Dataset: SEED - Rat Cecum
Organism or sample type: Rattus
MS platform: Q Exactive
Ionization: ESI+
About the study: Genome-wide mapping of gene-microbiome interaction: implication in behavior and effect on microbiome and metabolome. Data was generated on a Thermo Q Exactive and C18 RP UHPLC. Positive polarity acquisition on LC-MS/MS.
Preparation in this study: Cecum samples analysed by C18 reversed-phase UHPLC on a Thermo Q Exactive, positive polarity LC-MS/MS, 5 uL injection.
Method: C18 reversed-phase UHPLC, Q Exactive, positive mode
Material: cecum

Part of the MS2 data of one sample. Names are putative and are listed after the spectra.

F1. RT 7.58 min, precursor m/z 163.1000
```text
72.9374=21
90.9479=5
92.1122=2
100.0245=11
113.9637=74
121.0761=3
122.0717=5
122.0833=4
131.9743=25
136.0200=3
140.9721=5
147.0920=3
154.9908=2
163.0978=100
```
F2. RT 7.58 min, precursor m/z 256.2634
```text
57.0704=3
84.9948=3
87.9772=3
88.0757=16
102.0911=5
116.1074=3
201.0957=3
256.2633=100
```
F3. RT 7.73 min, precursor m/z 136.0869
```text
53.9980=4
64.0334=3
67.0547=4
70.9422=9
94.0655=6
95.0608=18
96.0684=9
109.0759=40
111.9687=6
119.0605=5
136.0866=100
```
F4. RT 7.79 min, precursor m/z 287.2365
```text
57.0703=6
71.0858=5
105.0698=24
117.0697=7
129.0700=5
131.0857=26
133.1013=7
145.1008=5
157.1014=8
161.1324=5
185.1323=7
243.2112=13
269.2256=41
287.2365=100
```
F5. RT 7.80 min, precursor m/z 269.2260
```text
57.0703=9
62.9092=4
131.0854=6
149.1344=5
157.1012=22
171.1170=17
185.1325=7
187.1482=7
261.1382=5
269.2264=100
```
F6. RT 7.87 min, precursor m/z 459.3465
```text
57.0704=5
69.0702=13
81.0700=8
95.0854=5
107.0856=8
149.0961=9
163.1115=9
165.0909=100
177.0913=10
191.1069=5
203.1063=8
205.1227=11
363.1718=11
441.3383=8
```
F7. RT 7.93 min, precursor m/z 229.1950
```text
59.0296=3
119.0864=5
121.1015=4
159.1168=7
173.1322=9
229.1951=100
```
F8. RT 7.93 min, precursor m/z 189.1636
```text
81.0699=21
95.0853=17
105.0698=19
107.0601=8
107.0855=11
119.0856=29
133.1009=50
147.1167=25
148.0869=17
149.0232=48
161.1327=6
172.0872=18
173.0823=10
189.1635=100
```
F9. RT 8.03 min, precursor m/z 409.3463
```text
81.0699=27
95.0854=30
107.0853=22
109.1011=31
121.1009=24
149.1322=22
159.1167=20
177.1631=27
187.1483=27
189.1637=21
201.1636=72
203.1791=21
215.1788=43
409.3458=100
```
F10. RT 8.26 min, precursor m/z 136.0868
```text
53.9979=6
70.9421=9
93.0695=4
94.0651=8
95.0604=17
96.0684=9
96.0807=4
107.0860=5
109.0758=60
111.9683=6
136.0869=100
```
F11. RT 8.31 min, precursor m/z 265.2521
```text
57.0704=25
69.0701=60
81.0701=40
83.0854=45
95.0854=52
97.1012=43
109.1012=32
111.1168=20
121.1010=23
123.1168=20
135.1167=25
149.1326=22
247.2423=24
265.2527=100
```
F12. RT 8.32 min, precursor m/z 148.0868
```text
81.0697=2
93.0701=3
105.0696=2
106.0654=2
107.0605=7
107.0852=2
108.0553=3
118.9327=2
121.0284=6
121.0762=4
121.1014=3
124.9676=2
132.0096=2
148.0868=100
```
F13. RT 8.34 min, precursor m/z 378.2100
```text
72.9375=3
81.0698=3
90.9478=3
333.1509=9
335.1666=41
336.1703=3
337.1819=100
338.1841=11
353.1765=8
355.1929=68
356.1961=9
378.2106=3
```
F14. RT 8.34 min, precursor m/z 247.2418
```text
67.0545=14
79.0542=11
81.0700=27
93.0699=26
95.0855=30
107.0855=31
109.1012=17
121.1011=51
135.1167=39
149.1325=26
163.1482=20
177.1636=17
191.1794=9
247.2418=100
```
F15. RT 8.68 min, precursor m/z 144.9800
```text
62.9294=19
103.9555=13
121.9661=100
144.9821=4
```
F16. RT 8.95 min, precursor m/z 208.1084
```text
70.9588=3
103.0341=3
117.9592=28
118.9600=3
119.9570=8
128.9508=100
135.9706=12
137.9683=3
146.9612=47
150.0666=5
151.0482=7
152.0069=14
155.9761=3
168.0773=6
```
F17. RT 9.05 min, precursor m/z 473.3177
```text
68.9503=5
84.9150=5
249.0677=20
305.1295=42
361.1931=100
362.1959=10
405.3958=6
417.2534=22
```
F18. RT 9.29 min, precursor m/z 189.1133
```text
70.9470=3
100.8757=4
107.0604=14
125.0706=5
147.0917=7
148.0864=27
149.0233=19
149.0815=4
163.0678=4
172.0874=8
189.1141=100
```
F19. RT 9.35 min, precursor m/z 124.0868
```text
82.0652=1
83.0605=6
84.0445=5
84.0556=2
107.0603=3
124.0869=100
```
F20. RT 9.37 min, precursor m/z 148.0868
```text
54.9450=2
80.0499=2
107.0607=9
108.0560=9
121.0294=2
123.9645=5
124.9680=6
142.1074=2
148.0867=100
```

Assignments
F1 (163.1000): No confident match or formula.
F2 (256.2634): Ion C16H34NO+, likely [M+H]+ of C16H33NO; structure open. Class: Fatty Acyls. Confidence 0.94.
Peaks:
  57.0704 C4H9+
  88.0757 C4H10NO+
  102.0911 C5H12NO+
  116.1074 C6H14NO+
  256.2633 C16H34NO+ (precursor)
F3 (136.0869): Composition C7H10N3+; not identified further. Confidence 1.00.
Peaks:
  67.0547 C5H7+ (C2H3N3 lost)
  94.0655 C6H8N+ (CH2N2 lost)
  95.0608 C5H7N2+ (C2H3N lost)
  109.0759 C6H9N2+ (HCN lost)
  119.0605 C7H7N2+ (NH3 lost)
  136.0866 C7H10N3+ (precursor)
F4 (287.2365): Composition C20H31O+; not identified further. Confidence 1.00.
Peaks:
  57.0703 C4H9+
  71.0858 C5H11+
  105.0698 C8H9+
  117.0697 C9H9+
  129.0700 C10H9+
  131.0857 C10H11+
  133.1013 C10H13+
  145.1008 C11H13+
  157.1014 C12H13+
  161.1324 C12H17+
  185.1323 C14H17+
  243.2112 C18H27+ (C2H4O lost)
  269.2256 C20H29+ (H2O lost)
  287.2365 C20H31O+ (precursor)
F5 (269.2260): Composition C20H29+; not identified further.
Structure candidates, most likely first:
  19% CC(C)(O)c1ccc2c(c1)CCC1C(C)(C)CCCC21C as [M+H-H2O]+
  5% C=C(C)c1ccc2c(c1)CCC1C(C)(C)CCCC21C as [M+H]+
  76% none of these
Peaks:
  57.0703 C4H9+
  131.0854 C10H11+
  157.1012 C12H13+
  171.1170 C13H15+ (C7H14 lost)
  185.1325 C14H17+ (C6H12 lost)
  187.1482 C14H19+ (C6H10 lost)
  269.2264 C20H29+ (precursor)
F6 (459.3465): Composition C29H47O4+; not identified further. Class: Prenol lipids.
Peaks:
  57.0704 C4H9+
  69.0702 C5H9+
  81.0700 C6H9+
  95.0854 C7H11+
  107.0856 C8H11+
  149.0961 C10H13O+
  163.1115 C11H15O+
  165.0909 C10H13O2+
  177.0913 C11H13O2+
  191.1069 C12H15O2+
  203.1063 C13H15O2+
  205.1227 C13H17O2+
  441.3383 C29H45O3+ (H2O lost)
F7 (229.1950): Composition C17H25+; not identified further.
Peaks:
  119.0864 C9H11+
  121.1015 C9H13+
  159.1168 C12H15+ (C5H10 lost)
  173.1322 C13H17+ (C4H8 lost)
  229.1951 C17H25+ (precursor)
F8 (189.1636): Composition C14H21+; not identified further.
Structure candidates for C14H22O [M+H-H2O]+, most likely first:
  4% C=C(C)C1CCC2(C)CCC(O)C=C2C1
  3% CC1=CC2(C=CC(C)O2)C(C(C)C)CC1
  3% 7,7-dimethyl-6-methylidenetricyclo[6.2.1.01,5]undecan-3-ol, C=C1C2CC(O)CC23CCC(C3)C1(C)C
  90% none of these
Peaks:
  81.0699 C6H9+
  95.0853 C7H11+ (C7H10 lost)
  105.0698 C8H9+ (C6H12 lost)
  107.0855 C8H11+ (C6H10 lost)
  119.0856 C9H11+ (C5H10 lost)
  133.1009 C10H13+ (C4H8 lost)
  147.1167 C11H15+ (C3H6 lost)
  161.1327 C12H17+ (C2H4 lost)
  189.1635 C14H21+ (precursor)
F9 (409.3463): Composition C29H45O+; not identified further. Confidence 1.00.
Peaks:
  81.0699 C6H9+
  95.0854 C7H11+
  107.0853 C8H11+
  109.1011 C8H13+
  121.1009 C9H13+
  149.1322 C11H17+
  159.1167 C12H15+
  177.1631 C13H21+
  187.1483 C14H19+
  189.1637 C14H21+
  201.1636 C15H21+
  203.1791 C15H23+
  215.1788 C16H23+
  409.3458 C29H45O+ (precursor)
F10 (136.0868): Composition C7H10N3+; not identified further.
Peaks:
  94.0651 C6H8N+ (CH2N2 lost)
  95.0604 C5H7N2+ (C2H3N lost)
  96.0807 C6H10N+ (CN2 lost)
  109.0758 C6H9N2+ (HCN lost)
  136.0869 C7H10N3+ (precursor)
F11 (265.2521): C18H34O2, seen as [M+H-H2O]+: FA 18:1. Class: fatty acid.
Peaks:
  57.0704 C4H9+
  69.0701 C5H9+
  81.0701 C6H9+
  83.0854 C6H11+
  95.0854 C7H11+
  97.1012 C7H13+
  109.1012 C8H13+
  111.1168 C8H15+
  121.1010 C9H13+
  123.1168 C9H15+
  135.1167 C10H15+
  149.1326 C11H17+
  247.2423 C18H31+ (H2O lost)
  265.2527 C18H33O+ (precursor)
F12 (148.0868): Composition C8H10N3+; not identified further. Confidence 0.98.
Peaks:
  81.0697 C6H9+ (C2HN3 lost)
  93.0701 C7H9+ (CHN3 lost)
  106.0654 C7H8N+ (CH2N2 lost)
  107.0605 C6H7N2+ (C2H3N lost)
  108.0553 C5H6N3+ (C3H4 lost)
  121.0762 C7H9N2+ (HCN lost)
  148.0868 C8H10N3+ (precursor)
F13 (378.2100): Unassigned.
F14 (247.2418): Composition C18H31+; not identified further. Confidence 1.00.
Peaks:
  67.0545 C5H7+
  79.0542 C6H7+
  81.0700 C6H9+
  93.0699 C7H9+
  95.0855 C7H11+
  107.0855 C8H11+
  109.1012 C8H13+
  121.1011 C9H13+
  135.1167 C10H15+
  149.1325 C11H17+ (C7H14 lost)
  163.1482 C12H19+ (C6H12 lost)
  177.1636 C13H21+ (C5H10 lost)
  191.1794 C14H23+ (C4H8 lost)
  247.2418 C18H31+ (precursor)
F15 (144.9800): No annotation.
F16 (208.1084): Unassigned.
F17 (473.3177): Ion C29H46O3P+, likely [M+H]+ of C29H45O3P; structure open. Class: Benzene and substituted derivatives.
Structure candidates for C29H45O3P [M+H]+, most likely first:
  25% CC(C)(C)c1ccc(OP(C)(=O)Oc2ccc(C(C)(C)C)cc2C(C)(C)C)c(C(C)(C)C)c1
  14% bis(2,4-ditert-butylphenyl) methyl phosphite, COP(Oc1ccc(C(C)(C)C)cc1C(C)(C)C)Oc1ccc(C(C)(C)C)cc1C(C)(C)C
  11% Cc1cc(C(C)(C)C)c(OP(O)Oc2ccc(C(C)(C)C)cc2C(C)(C)C)c(C(C)(C)C)c1
  50% none of these
Peaks:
  249.0677 C13H14O3P+
  305.1295 C17H22O3P+
  361.1931 C21H30O3P+
  417.2534 C25H38O3P+ (C4H8 lost)
F18 (189.1133): Composition C10H13N4+; not identified further. Confidence 1.00.
Peaks:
  107.0604 C6H7N2+ (C4H6N2 lost)
  147.0917 C9H11N2+ (CH2N2 lost)
  148.0864 C8H10N3+ (C2H3N lost)
  149.0815 C7H9N4+ (C3H4 lost)
  172.0874 C10H10N3+ (NH3 lost)
  189.1141 C10H13N4+ (precursor)
F19 (124.0868): Composition C6H10N3+; not identified further. Confidence 1.00.
Peaks:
  82.0652 C5H8N+ (CH2N2 lost)
  83.0605 C4H7N2+ (C2H3N lost)
  84.0556 C3H6N3+ (C3H4 lost)
  107.0603 C6H7N2+ (NH3 lost)
  124.0869 C6H10N3+ (precursor)
F20 (148.0868): Composition C8H10N3+; not identified further.
Peaks:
  80.0499 C5H6N+ (C3H4N2 lost)
  107.0607 C6H7N2+ (C2H3N lost)
  108.0560 C5H6N3+ (C3H4 lost)
  148.0867 C8H10N3+ (precursor)
